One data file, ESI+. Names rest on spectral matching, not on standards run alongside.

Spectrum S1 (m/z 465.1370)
131.0019 7
151.0098 4
229.0691 3
243.0540 10
244.0600 3
261.0689 8
301.0694 5 C14H14NaO6+
303.0484 7 C13H12NaO7+
317.0842 100 C11H18NaO9+
318.0865 11
331.0807 19 C17H15O7+
332.0865 5
463.2191 10
465.1378 25 C20H26NaO11+ (precursor)
Result: Likely formula C20H26O11 ([M+Na]+, ion C20H26NaO11+). RT 3.9 min.
Structure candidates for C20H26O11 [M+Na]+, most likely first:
- 0.13 O=C(C=Cc1ccccc1)OC1OC(COC2OCC(O)C(O)C2O)C(O)C(O)C1O
- 0.06 1-O-E-Cinnamoyl-(6-arabinosylglucose), O=C(C=Cc1ccccc1)OC1OC(COC2OC(CO)C(O)C2O)C(O)C(O)C1O
- 0.05 O=C(C=Cc1ccccc1)OC1OC(COC2OCC(O)(CO)C2O)C(O)C(O)C1O (in silico)
- 0.76 not listed

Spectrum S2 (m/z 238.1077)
84.9605 9
103.0549 9 C8H7+
105.0001 12
120.0814 100 C8H10N+
121.0856 5
126.0557 3
131.0013 2
131.0483 3
151.0065 33
169.0163 34
187.0266 21
193.0453 3
198.0506 3
205.0374 8
Result: Likely formula C12H15NO4 ([M+H]+, ion C12H16NO4+). RT 3.9 min.
Structure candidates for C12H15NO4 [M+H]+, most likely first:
- 0.08 N-lactoyl-phenylalanine, CC(O)C(=O)NC(Cc1ccccc1)C(=O)O
- 0.04 2-[(2S)-2-amino-3-phenylpropanoyl]oxypropanoic acid, CC(OC(=O)C(N)Cc1ccccc1)C(=O)O
- 0.88 not listed

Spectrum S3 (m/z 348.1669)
70.0658 6 C4H8N+
86.0717 12 C3H8N3+
87.0801 19 C5H11O+
112.0861 4 C5H10N3+
143.0365 10 C9H5NO+•
144.0444 9 C9H6NO+
146.0618 4
159.0318 49 C9H5NO2+•
160.0350 3
174.0551 100 C10H8NO2+
175.0584 9
177.0421 17 C9H7NO3+•
201.0985 8 C7H13N4O3+
348.1670 5 C16H22N5O4+ (precursor)
Result: Likely formula C16H21N5O4 ([M+H]+, ion C16H22N5O4+). RT 4.0 min.

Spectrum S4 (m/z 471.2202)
131.0006 4
184.0714 3
203.0525 3
238.0904 2
275.0777 3
335.0947 100 C11H20NaO10+
336.0982 15
337.1011 4
471.2209 36 C21H36NaO10+ (precursor)
Result: Likely formula C21H36O10 ([M+Na]+, ion C21H36NaO10+). RT 4.5 min.

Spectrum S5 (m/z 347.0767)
153.0194 26
153.0547 14 C8H9O3+
165.0212 11
258.0517 34 C14H10O5+•
259.0600 15 C14H11O5+
285.0377 12
286.0472 29 C15H10O6+•
287.0552 37 C15H11O6+
303.0483 11
314.0434 11 C16H10O7+•
315.0510 17 C16H11O7+
331.0460 33 C16H11O8+
332.0531 16 C16H12O8+•
347.0763 100 C17H15O8+ (precursor)
Result: [M+H]+ of C17H14O8. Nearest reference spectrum Syringetin, c12c(O)cc(O)cc1oc(-c1cc(OC)c(O)c(OC)c1)c(O)c2=O; the fit is partial, so an isomer is as likely. RT 4.5 min.

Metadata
Source given for the study: food metagenome
Acquired on: maXis
Preparation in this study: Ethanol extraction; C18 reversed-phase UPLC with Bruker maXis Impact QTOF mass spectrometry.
Sample: material: food; extract: ethanol; method: C18 RP-UPLC, Bruker maXis Impact QTOF
Data set: ONR - Human Diet - QTOF
Accession: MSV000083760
